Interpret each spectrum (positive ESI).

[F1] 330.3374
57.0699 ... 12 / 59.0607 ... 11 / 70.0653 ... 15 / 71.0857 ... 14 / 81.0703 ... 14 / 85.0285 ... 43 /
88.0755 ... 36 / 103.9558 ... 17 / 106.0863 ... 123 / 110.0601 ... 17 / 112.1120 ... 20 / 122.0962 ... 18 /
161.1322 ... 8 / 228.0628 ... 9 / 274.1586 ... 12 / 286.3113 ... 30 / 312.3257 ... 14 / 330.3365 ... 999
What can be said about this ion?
Fragment formulas: 312.3257 C20H42NO+, 286.3113 C18H40NO+, 81.0703 C6H9+. Ion formula C20H44NO2+; adduct and structure open. Likely class: Fatty Acyls. Estimated probability 1.00.

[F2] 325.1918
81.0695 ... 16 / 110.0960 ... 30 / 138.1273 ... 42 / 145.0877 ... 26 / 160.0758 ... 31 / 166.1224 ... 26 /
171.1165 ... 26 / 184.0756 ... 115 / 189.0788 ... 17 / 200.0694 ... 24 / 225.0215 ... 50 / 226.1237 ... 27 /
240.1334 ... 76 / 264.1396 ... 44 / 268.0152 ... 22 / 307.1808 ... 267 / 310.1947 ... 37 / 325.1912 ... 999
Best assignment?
The ion is best explained as C20H25N2O2+.

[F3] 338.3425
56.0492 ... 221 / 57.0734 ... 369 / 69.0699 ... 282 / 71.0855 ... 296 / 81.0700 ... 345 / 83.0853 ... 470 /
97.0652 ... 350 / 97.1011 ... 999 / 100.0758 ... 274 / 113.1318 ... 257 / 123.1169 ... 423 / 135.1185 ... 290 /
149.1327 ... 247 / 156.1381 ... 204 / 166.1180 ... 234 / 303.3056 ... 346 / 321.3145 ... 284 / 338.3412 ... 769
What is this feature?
Main product ions: 303.3056 C22H39+, 123.1169 C9H15+, 97.1011 C7H13+, 97.0652 C6H9O+, 83.0853 C6H11+, 81.0700 C6H9+. Level 3: C22H43NO | [M+H]+ | FA 22:1 amide or isomer. Double-bond position and branching are not determined.

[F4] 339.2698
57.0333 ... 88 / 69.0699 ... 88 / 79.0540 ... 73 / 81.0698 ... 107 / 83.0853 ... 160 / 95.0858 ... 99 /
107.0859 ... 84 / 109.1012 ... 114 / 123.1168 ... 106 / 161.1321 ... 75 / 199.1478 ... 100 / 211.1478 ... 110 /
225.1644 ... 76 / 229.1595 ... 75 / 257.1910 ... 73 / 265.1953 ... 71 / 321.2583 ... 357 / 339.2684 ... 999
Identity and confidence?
Formula only (level 4): ion C24H35O+; adduct uncertain.

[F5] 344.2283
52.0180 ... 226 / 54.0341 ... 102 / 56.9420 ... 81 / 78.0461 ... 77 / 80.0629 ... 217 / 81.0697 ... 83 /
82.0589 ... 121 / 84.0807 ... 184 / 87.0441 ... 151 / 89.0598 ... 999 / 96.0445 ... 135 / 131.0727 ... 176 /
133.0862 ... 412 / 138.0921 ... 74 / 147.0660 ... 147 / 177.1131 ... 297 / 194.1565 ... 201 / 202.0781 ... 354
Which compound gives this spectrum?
Ion formula C14H34NO8+; adduct and structure open. Likely class: Organooxygen compounds. Estimated probability 1.00.

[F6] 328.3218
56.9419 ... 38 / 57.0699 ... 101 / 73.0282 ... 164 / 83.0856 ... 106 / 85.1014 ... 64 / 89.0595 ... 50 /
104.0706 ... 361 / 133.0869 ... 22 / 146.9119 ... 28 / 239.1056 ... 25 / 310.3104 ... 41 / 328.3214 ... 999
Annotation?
Peaks explained: 104.0706 C4H10NO2+, 73.0282 C3H5O2+. Best ion formula, uncertain: C20H42NO2+. Estimated probability 0.76.

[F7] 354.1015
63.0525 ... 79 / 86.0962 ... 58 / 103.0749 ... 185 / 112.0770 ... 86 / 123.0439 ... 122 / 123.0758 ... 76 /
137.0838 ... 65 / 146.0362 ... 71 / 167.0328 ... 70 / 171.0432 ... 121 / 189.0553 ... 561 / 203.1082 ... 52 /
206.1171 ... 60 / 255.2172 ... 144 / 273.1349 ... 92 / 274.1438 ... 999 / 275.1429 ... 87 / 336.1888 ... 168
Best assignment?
C16H20NO6S+; most likely C16H19NO6S as [M+H]+. No structure assigned. Estimated probability 0.90.
Possible structures for C16H19NO6S [M+H]+ (probability): O=C(C=CC=Cc1ccc(OS(=O)(=O)O)c(O)c1)N1CCCCC1 (in silico) (0.08) | O=C(C=CC=Cc1ccc(O)c(OS(=O)(=O)O)c1)N1CCCCC1 (in silico) (0.07) | none of these (0.85)

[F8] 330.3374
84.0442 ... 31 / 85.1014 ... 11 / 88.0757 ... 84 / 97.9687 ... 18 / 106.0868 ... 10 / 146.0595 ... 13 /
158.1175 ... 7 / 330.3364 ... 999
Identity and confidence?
Ion formula C20H44NO2+; adduct and structure open. Estimated probability 0.96.
Possible structures (probability): 2-[hexadecyl(2-hydroxyethyl)amino]ethanol, CCCCCCCCCCCCCCCCN(CCO)CCO as [M+H]+ (0.28) | eicosanoate, CCCCCCCCCCCCCCCCCCCC(=O)O as [M+NH4]+ (0.11) | none of these (0.61)

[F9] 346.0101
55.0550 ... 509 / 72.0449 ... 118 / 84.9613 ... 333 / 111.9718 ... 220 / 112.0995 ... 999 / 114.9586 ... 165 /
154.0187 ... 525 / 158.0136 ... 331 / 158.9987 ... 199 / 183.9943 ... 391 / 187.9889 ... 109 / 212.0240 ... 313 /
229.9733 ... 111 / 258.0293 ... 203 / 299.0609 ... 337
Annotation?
Not annotated.

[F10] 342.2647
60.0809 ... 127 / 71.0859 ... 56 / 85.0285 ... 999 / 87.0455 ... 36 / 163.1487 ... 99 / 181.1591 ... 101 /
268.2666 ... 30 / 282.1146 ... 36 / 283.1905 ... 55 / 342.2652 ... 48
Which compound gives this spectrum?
[M+H]+ of CAR 12:1, C19H35NO4 (rule-based lipid annotation).

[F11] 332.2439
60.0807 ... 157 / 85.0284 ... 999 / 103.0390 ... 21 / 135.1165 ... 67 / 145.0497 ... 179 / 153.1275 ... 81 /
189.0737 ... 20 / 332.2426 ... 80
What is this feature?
Lipid: CAR 10:0;O (C17H33NO5, [M+H]+). Only the carbons, unsaturation and extra oxygens of the chain are known.

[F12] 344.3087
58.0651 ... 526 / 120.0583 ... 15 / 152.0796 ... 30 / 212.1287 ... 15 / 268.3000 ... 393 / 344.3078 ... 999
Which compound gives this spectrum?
No annotation.

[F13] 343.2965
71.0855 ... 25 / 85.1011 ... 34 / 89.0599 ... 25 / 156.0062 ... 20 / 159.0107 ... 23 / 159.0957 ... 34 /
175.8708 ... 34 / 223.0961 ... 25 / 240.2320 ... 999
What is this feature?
Ion formula C19H39N2O3+; adduct and structure open. Estimated probability 1.00.

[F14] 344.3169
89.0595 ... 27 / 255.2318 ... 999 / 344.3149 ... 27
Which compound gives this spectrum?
Ion formula C20H42NO3+; adduct and structure open. Estimated probability 0.95.

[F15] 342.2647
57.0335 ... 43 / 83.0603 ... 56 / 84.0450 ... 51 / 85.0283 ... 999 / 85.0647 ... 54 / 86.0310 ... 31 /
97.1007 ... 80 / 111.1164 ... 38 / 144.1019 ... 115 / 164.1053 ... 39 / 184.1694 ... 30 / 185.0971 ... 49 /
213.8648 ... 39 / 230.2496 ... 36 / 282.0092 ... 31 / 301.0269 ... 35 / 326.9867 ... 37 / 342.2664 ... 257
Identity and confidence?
Ion formula C19H36NO4+; adduct and structure open. Likely class: Fatty Acyls. Estimated probability 1.00.

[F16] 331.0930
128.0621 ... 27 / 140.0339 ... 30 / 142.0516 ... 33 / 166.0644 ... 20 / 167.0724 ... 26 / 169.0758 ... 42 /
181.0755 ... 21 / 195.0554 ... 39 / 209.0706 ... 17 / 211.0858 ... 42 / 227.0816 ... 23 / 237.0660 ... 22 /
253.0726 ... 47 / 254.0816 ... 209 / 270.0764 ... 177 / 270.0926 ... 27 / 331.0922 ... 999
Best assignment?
Best ion formula, uncertain: C16H15N2O6+. Estimated probability 0.59.
Possible structures for C16H14N2O6 [M+H]+ (probability): COC(=O)c1c(C)nc(C)c(C(=O)O)c1-c1ccccc1[N+](=O)[O-] (0.44) | none of these (0.56)

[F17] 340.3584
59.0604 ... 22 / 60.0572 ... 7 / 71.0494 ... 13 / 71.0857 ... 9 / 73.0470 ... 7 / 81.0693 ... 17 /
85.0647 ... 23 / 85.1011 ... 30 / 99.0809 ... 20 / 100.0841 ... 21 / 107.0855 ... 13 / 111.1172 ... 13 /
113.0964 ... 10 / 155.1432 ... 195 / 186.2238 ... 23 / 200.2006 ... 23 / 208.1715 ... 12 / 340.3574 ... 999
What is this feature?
Ion formula C22H46NO+; adduct and structure open. Estimated probability 0.96.

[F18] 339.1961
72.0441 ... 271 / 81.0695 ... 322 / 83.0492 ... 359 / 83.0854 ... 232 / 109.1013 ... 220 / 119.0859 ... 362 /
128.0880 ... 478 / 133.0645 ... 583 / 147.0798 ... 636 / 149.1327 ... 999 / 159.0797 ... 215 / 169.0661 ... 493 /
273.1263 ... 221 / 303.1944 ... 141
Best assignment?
Best ion formula, uncertain: C22H27O3+. Estimated probability 0.79.

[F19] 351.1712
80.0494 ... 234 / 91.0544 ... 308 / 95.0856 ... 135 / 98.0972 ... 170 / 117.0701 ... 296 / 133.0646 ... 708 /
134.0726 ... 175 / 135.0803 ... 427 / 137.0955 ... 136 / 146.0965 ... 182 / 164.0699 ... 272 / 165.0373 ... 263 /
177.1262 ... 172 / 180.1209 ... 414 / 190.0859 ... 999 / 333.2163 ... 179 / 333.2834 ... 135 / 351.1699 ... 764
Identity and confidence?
Peaks explained: 190.0859 C11H12NO2+, 135.0803 C9H11O+, 133.0646 C9H9O+, 91.0544 C7H7+. C21H23N2O3+; most likely C21H22N2O3 as [M+H]+. No structure assigned. Estimated probability 0.82.

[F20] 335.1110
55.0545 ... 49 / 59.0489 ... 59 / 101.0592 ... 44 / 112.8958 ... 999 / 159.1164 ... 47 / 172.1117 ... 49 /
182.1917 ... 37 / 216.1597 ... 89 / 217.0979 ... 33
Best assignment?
No annotation.

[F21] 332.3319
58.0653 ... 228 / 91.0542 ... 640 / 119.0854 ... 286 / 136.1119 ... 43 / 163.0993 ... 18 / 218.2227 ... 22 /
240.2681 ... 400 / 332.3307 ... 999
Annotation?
Best ion formula, uncertain: C23H42N+. Estimated probability 0.79.

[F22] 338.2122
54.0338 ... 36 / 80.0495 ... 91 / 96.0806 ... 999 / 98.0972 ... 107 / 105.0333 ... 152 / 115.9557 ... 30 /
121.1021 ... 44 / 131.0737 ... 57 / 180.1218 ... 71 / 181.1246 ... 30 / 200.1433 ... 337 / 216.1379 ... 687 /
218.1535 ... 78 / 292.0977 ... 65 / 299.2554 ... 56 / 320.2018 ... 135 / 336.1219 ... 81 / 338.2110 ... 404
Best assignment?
Main product ions: 216.1379 C14H18NO+, 200.1433 C14H18N+, 105.0333 C7H5O+, 96.0806 C6H10N+. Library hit: lobeline; C22H27NO2; [M+H]+; CN1C(CC(=O)c2ccccc2)CCCC1CC(O)c1ccccc1. Class: Organic oxygen compounds / Organooxygen compounds.

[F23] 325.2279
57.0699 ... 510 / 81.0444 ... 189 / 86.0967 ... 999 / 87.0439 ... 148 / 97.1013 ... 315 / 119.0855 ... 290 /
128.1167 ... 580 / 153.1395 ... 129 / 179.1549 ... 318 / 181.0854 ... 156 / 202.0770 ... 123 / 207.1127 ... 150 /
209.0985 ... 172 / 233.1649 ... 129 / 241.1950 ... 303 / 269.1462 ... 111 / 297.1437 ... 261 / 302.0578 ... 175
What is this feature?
Ion formula C21H29N2O+; adduct and structure open. Likely class: Carboxylic acids and derivatives. Estimated probability 0.92.

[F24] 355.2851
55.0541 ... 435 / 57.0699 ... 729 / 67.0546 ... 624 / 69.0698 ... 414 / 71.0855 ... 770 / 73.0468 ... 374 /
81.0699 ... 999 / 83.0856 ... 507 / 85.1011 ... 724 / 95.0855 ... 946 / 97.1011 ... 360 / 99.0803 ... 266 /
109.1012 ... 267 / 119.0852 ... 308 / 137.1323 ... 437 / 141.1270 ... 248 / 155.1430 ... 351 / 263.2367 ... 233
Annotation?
Ion formula C21H39O4+; adduct and structure open. Estimated probability 1.00.

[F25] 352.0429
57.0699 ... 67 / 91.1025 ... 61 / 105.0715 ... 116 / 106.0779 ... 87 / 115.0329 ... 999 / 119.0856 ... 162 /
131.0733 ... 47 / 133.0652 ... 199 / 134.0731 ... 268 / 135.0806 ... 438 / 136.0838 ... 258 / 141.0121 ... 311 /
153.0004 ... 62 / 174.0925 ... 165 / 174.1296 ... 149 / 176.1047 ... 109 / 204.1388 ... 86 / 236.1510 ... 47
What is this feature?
C14H13N3O4S2, seen as [M+H]+; assigned to Meloxicam, Cc1cnc(NC(=O)C2=C(O)c3ccccc3S(=O)(=O)N2C)s1. Likely class: Benzothiazines. Estimated probability 0.91.
Possible structures for C14H13N3O4S2 [M+H]+ (probability): Meloxicam, Cc1cnc(NC(=O)C2=C(O)c3ccccc3S(=O)(=O)N2C)s1 (0.91) | none of these (0.09)

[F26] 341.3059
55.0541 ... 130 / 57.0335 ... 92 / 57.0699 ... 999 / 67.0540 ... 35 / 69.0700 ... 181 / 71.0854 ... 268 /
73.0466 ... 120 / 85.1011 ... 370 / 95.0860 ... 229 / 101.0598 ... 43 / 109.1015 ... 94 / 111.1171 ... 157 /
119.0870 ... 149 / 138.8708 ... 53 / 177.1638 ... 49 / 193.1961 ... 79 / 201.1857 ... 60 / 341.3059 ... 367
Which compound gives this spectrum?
Ion formula C21H41O3+; adduct and structure open. Likely class: Glycerolipids. Estimated probability 1.00.

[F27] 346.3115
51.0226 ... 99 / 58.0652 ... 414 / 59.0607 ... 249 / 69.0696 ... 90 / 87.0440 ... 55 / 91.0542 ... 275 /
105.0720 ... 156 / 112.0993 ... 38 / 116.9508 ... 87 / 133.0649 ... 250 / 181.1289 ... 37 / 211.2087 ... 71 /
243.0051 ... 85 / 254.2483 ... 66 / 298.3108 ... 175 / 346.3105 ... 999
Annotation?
Ion formula C23H40NO+; adduct and structure open. Estimated probability 0.97.

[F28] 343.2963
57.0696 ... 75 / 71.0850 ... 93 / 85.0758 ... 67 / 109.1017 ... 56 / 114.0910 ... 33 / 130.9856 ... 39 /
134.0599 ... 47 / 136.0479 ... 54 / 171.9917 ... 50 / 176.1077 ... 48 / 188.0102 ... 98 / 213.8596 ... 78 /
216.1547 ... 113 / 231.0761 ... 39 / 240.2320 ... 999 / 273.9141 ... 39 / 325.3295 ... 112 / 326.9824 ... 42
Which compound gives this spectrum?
Ion formula C19H39N2O3+; adduct and structure open. Likely class: Carboxylic acids and derivatives. Estimated probability 1.00.

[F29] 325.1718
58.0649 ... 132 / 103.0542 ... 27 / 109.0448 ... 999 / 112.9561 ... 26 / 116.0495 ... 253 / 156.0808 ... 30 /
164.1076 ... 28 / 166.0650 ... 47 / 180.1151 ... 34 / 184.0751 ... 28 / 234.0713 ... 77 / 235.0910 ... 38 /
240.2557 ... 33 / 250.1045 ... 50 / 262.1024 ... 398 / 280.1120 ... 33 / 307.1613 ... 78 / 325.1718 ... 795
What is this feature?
C20H21FN2O, seen as [M+H]+. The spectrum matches Citalopram, CN(C)CCCC1(c2ccc(F)cc2)OCc2cc(C#N)ccc21 (MSI level 2). A positional isomer or stereoisomer could give the same spectrum. (Benzenoids / Benzene and substituted derivatives).
